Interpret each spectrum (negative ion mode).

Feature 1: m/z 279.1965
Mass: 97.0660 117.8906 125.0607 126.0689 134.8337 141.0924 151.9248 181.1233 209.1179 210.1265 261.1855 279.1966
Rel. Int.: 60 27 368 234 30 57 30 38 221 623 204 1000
annotation: [C6H9O- loss of C11H18O2] - [C7H9O2- loss of C10H18O] - - [C8H13O2- loss of C9H14O] - [C11H17O2- loss of C6H10O] [C12H17O3- loss of C5H10] [C12H18O3-•] [C17H25O2- loss of H2O] [C17H27O3- precursor]
ID: Composition C17H27O3-; not identified further. Class: Fatty Acyls. Confidence 1.00. Energy setting: 27.5.

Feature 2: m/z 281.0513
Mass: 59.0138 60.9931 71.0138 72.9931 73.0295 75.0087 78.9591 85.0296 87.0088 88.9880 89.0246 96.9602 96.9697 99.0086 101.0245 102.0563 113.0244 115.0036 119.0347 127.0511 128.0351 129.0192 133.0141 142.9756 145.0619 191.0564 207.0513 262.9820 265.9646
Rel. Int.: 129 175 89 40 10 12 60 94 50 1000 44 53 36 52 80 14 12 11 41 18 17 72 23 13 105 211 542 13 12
annotation: [C2H3O2-] [CHO3-] [C3H3O2-] [C2HO3-] - - - [C4H5O2- loss of C5H8O8] [C3H3O3- loss of C6H10O7] [C2HO4- loss of C7H12O6] [C3H5O3- loss of C6H8O7] - - [C4H3O3- loss of C5H10O7] [C4H5O3- loss of C5H8O7] - - - [C4H7O4- loss of C5H6O6] - - [C5H5O4- loss of C4H8O6] - - - [C7H11O6- loss of C2H2O4] [C7H11O7- loss of C2H2O3] - -
ID: Composition C9H13O10-; not identified further. Confidence 0.90. Energy setting: 27.5.

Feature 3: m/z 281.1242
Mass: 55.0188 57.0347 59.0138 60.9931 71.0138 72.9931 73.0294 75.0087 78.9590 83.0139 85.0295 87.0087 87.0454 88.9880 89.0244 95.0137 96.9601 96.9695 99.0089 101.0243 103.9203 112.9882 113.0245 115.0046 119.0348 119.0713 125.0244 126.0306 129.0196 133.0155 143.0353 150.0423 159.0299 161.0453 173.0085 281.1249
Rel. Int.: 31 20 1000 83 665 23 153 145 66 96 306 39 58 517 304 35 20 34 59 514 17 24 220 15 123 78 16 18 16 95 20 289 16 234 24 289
annotation: - - [C2H3O2-] [CHO3-] [C3H3O2-] - [C3H5O2-] [C2H3O3-] - [C4H3O2- loss of C7H18O6] [C4H5O2- loss of C7H16O6] - [C4H7O2- loss of C7H14O6] [C2HO4- loss of C9H20O4] [C3H5O3- loss of C8H16O5] - - - [C4H3O3- loss of C7H18O5] [C4H5O3- loss of C7H16O5] - - [C5H5O3- loss of C6H16O5] - [C4H7O4- loss of C7H14O4] [C5H11O3- loss of C6H10O5] - - - - - - - [C6H9O5- loss of C5H12O3] - [C11H21O8- precursor]
ID: Likely formula C11H22O8 ([M-H]-, ion C11H21O8-). Confidence 0.96. Energy setting: 27.5.
Possible structures for C11H22O8 [M-H]- (probability): CC(O)C(O)CCOC1OC(CO)C(O)C(O)C1O, p=6%; CC(C)(O)C(O)COC1OC(CO)C(O)C(O)C1O (in silico), p=5%; not listed, p=89%

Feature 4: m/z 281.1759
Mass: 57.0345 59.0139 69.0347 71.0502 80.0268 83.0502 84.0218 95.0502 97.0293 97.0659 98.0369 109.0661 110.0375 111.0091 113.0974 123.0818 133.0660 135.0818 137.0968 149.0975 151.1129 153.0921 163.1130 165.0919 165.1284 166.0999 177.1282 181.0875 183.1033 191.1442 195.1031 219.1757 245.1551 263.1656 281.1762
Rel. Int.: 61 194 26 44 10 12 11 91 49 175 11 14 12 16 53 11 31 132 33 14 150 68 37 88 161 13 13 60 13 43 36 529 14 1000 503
annotation: [C3H5O-] [C2H3O2-] - [C4H7O-] - - - [C6H7O- loss of C10H18O3] [C5H5O2- loss of C11H20O2] [C6H9O- loss of C10H16O3] - - - - [C7H13O- loss of C9H12O3] - - [C9H11O- loss of C7H14O3] - - [C10H15O- loss of C6H10O3] [C9H13O2- loss of C7H12O2] - [C10H13O2- loss of C6H12O2] [C11H17O- loss of C5H8O3] - - [C10H13O3- loss of C6H12O] - [C13H19O- loss of C3H6O3] - [C15H23O- loss of CH2O3] - [C16H23O3- loss of H2O] [C16H25O4- precursor]
ID: Composition C16H25O4-; not identified further. Confidence 1.00. Energy setting: 27.5.

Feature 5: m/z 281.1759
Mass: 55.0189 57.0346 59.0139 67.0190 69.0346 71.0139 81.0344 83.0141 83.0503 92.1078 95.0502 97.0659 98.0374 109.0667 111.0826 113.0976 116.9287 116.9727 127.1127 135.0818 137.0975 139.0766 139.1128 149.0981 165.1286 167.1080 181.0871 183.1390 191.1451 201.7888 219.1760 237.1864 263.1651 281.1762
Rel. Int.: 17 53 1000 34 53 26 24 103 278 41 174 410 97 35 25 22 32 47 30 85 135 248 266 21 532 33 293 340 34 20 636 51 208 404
annotation: - [C3H5O-] [C2H3O2-] - [C4H5O-] - - [C4H3O2- loss of C12H22O2] [C5H7O- loss of C11H18O3] - [C6H7O- loss of C10H18O3] [C6H9O- loss of C10H16O3] - - - - - - - [C9H11O- loss of C7H14O3] [C9H13O- loss of C7H12O3] [C8H11O2- loss of C8H14O2] [C9H15O- loss of C7H10O3] - [C11H17O- loss of C5H8O3] - [C10H13O3- loss of C6H12O] [C11H19O2- loss of C5H6O2] - - [C15H23O- loss of CH2O3] [C15H25O2- loss of CO2] [C16H23O3- loss of H2O] [C16H25O4- precursor]
ID: Composition C16H25O4-; not identified further. Confidence 1.00. Energy setting: 27.5.

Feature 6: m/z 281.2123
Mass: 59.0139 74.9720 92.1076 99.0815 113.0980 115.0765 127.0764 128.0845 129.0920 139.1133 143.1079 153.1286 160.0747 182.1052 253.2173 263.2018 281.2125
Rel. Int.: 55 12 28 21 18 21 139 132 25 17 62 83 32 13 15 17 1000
annotation: [C2H3O2-] - - [C6H11O- loss of C11H18O2] [C7H13O- loss of C10H16O2] [C6H11O2- loss of C11H18O] [C7H11O2- loss of C10H18O] - [C7H13O2- loss of C10H16O] [C9H15O- loss of C8H14O2] [C8H15O2- loss of C9H14O] [C10H17O- loss of C7H12O2] - - [C16H29O2- loss of CO] [C17H27O2- loss of H2O] [C17H29O3- precursor]
ID: Likely formula C17H30O3 ([M-H]-, ion C17H29O3-). Confidence 0.98. Energy setting: 27.5.
Possible structures for C17H30O3 [M-H]- (probability): CCCCCC(=O)C(O)CC=CCCCCCCC=O (in silico), p=19%; not listed, p=81%

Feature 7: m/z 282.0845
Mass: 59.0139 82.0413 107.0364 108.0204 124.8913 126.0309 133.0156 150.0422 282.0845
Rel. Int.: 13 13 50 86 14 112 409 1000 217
annotation: - [C3H4N3-] [C4H3N4- loss of C6H9NO5] [C4H2N3O- loss of C6H10N2O4] - [C4H4N3O2- loss of C6H8N2O3] - [C5H4N5O- (piece *n1cnc2c(O)nc(=N)[nH]c21)] [C10H12N5O5- precursor]
ID: Neutral formula C10H13N5O5 ([M-H]-); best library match Guanosine, SMILES N=c1nc(O)c2ncn(C3OC(CO)C(O)C3O)c2[nH]1. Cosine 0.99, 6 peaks. Energy setting: 27.5.

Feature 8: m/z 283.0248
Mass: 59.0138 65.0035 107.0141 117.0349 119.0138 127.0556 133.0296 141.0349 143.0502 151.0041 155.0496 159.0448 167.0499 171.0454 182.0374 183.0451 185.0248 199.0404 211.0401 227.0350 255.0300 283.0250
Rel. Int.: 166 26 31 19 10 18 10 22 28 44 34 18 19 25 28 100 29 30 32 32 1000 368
annotation: - - - - - - - - - - - - - - - [C12H7O2- loss of C3O4] - [C12H7O3- loss of C3O3] [C13H7O3- loss of C2O3] [C13H7O4- loss of C2O2] - [C15H7O6- precursor]
ID: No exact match. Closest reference: Purpurin, O=C1c2ccccc2C(=O)c2c(O)c(O)cc(O)c21 ([M-H]- 255.0299), shifted by +27.9949 (+CO). Formula C15H8O6, [M-H]-. The link is tentative. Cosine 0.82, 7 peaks. Energy setting: 27.5.

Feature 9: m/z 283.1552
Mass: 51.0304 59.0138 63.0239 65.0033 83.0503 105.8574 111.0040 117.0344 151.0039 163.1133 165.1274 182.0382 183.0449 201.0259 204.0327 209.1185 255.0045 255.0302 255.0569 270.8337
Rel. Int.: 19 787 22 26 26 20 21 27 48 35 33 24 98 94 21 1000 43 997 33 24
annotation: - [C2H3O2-] - - - - - - - - - - - - - [C12H17O3- loss of C3H6O2] - - - -
ID: Composition C15H23O5-; not identified further. Confidence 0.94. Energy setting: 27.5.

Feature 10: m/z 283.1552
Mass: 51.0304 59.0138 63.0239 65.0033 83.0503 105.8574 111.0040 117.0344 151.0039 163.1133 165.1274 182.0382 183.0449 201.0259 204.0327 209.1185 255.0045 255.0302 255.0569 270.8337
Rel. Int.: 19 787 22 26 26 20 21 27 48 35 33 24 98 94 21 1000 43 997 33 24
annotation: - [C2H3O2-] - - - - - - - - - - - - - [C12H17O3- loss of C3H6O2] - - - -
ID: Composition C15H23O5-; not identified further. Confidence 0.94. Energy setting: 27.5.

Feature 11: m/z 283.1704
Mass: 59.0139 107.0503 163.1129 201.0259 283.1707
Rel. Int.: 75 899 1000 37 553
annotation: [C2H3O2-] [C7H7O- loss of C12H16O] [C11H15O- loss of C8H8O] - [C19H23O2- precursor]
ID: Likely formula C19H24O2 ([M-H]-, ion C19H23O2-). Confidence 1.00. Energy setting: 27.5.
Possible structures for C19H24O2 [M-H]- (probability): Cc1ccc(O)c(Cc2cc(C)cc(C(C)(C)C)c2O)c1, p=39%; 3-butyl-2-[(2-hydroxy-5-methylphenyl)methyl]-4-methylphenol, CCCCc1c(C)ccc(O)c1Cc1cc(C)ccc1O, p=3%; not listed, p=58%

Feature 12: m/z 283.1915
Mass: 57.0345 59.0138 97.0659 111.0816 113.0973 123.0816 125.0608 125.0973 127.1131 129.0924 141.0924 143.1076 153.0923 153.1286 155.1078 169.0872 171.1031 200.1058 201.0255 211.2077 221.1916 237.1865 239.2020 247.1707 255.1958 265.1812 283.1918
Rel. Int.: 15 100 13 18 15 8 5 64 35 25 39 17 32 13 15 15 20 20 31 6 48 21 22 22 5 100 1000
annotation: [C3H5O-] [C2H3O2-] [C6H9O- loss of C10H18O3] [C7H11O- loss of C9H16O3] [C7H13O- loss of C9H14O3] [C8H11O- loss of C8H16O3] [C7H9O2- loss of C9H18O2] [C8H13O- loss of C8H14O3] [C8H15O- loss of C8H12O3] [C7H13O2- loss of C9H14O2] [C8H13O2- loss of C8H14O2] [C8H15O2- loss of C8H12O2] [C9H13O2- loss of C7H14O2] [C10H17O- loss of C6H10O3] [C9H15O2- loss of C7H12O2] [C9H13O3- loss of C7H14O] [C9H15O3- loss of C7H12O] - - [C14H27O- loss of C2O3] [C15H25O- loss of CH2O3] [C15H25O2- loss of CH2O2] [C15H27O2- loss of CO2] [C16H23O2- loss of 2 H2O] [C15H27O3- loss of CO] [C16H25O3- loss of H2O] [C16H27O4- precursor]
ID: Composition C16H27O4-; not identified further. Confidence 1.00. Energy setting: 27.5.

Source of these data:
Organism listed for the study: Cycas revoluta
Acquired on: Q Exactive
Title: Reference metabolome of Cycas revoluta, several tissues, redundant spectra removed
